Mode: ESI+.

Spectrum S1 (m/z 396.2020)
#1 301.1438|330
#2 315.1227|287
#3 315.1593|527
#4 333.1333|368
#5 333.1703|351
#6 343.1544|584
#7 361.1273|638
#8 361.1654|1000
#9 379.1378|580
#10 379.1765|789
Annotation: The ion is C20H30NO7+. (p = 1.00). tR 5.7 min.
Peaks: 379.1765 = C20H27O7+ loss of NH3 | 361.1654 = C20H25O6+ loss of H2O + NH3 | 343.1544 = C20H23O5+ loss of 2 H2O + NH3 | 333.1703 = C19H25O5+ loss of CH5NO2 | 333.1333 = C18H21O6+ loss of C2H9NO | 315.1593 = C19H23O4+ loss of CH7NO3 | 315.1227 = C18H19O5+ loss of C2H11NO2 | 301.1438 = C18H21O4+ loss of C2H9NO3

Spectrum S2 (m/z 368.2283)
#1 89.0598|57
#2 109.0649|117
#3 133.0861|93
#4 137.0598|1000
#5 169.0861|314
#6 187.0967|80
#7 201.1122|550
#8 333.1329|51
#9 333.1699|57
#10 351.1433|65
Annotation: Ion C16H34NO8+, likely [M+NH4]+ of C16H30O8; structure open. (p = 0.99). tR 5.7 min.
Peaks: 201.1122 = C10H17O4+ | 187.0967 = C9H15O4+ | 169.0861 = C9H13O3+ | 137.0598 = C8H9O2+ | 133.0861 = C6H13O3+ | 109.0649 = C7H9O+ | 89.0598 = C4H9O2+

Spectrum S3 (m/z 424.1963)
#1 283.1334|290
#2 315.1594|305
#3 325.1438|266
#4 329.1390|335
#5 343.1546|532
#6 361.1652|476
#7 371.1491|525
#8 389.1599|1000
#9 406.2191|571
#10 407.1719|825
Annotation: Ion C21H30NO8+, likely [M+NH4]+ of C21H26O8; structure open. (p = 0.92). tR 5.8 min.
Peaks: 389.1599 = C21H25O7+ loss of H2O + NH3 | 371.1491 = C21H23O6+ loss of 2 H2O + NH3 | 361.1652 = C20H25O6+ loss of CH5NO2 | 343.1546 = C20H23O5+ loss of CH7NO3 | 329.1390 = C19H21O5+ loss of C2H9NO3 | 325.1438 = C20H21O4+ loss of CH9NO4 | 315.1594 = C19H23O4+ | 283.1334 = C18H19O3+

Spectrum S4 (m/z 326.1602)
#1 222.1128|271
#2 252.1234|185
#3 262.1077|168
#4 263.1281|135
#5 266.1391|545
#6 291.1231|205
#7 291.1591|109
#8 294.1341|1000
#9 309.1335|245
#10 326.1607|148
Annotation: The ion is C16H24NO6+. (p = 1.00). tR 5.8 min.
Peaks: 326.1607 = precursor | 309.1335 = C16H21O6+ loss of NH3 | 294.1341 = C15H20NO5+ loss of CH4O | 291.1231 = C16H19O5+ loss of H2O + NH3 | 266.1391 = C14H20NO4+ loss of C2H4O2 | 263.1281 = C15H19O4+ loss of CH5NO2 | 262.1077 = C14H16NO4+ loss of C2H8O2 | 252.1234 = C13H18NO4+ loss of C3H6O2 | 222.1128 = C12H16NO3+

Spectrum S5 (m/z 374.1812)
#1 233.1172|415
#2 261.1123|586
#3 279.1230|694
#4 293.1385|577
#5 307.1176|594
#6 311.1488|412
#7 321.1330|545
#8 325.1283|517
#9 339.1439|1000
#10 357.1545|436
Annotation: Ion C17H28NO8+, likely [M+NH4]+ of C17H24O8; structure open. (p = 0.98). tR 5.8 min.
Peaks: 357.1545 = C17H25O8+ loss of NH3 | 339.1439 = C17H23O7+ loss of H2O + NH3 | 325.1283 = C16H21O7+ loss of CH7NO | 321.1330 = C17H21O6+ loss of 2 H2O + NH3 | 311.1488 = C16H23O6+ loss of CH5NO2 | 307.1176 = C16H19O6+ loss of CH9NO2 | 293.1385 = C16H21O5+ loss of CH7NO3 | 279.1230 = C15H19O5+ loss of C2H9NO3 | 261.1123 = C15H17O4+ | 233.1172 = C14H17O3+

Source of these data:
Source given for the study: Ocean Environmental Samples
Acquired on: Q Exactive
Method: Q Exactive
Project: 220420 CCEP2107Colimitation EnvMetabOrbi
Keywords: Ocean
